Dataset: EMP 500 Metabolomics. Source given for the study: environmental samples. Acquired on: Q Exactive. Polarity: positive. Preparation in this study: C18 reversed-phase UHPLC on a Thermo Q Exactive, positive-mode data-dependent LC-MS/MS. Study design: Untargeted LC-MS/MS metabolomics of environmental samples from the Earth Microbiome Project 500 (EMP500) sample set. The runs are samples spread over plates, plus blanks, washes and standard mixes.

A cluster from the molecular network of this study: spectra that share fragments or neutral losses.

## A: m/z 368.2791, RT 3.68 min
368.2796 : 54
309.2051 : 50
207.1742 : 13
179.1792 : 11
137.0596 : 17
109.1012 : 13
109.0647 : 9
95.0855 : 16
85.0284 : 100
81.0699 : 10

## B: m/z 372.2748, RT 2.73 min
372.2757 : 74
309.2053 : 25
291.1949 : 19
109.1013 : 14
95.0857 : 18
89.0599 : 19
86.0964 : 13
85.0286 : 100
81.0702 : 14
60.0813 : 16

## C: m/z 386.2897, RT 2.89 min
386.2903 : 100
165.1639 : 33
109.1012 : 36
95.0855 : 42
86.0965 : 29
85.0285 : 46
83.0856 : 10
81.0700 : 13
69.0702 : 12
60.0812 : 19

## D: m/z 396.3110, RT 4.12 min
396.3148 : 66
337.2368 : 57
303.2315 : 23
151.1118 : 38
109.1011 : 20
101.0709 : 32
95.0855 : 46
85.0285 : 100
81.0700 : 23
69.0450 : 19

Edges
D = A +C2H4 (28.0319)
C = A +H2O (18.0106)
C = B +CH2 (14.0149)

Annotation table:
D: Level 3: CAR 16:2 | C23H41NO4 | [M+H]+.
A: [M+H]+ of CAR 14:2, C21H37NO4 (rule-based lipid annotation).
C: Fragments are those of a acylcarnitine. Mass fits CAR 14:1;O, C21H39NO5, as [M+H]+.
B: Main product ions: 309.2053 C18H29O4+, 291.1949 C18H27O3+, 95.0857 C7H11+, 85.0286 C4H5O2+. Lipid: CAR 13:1;O (C20H37NO5, [M+H]+).
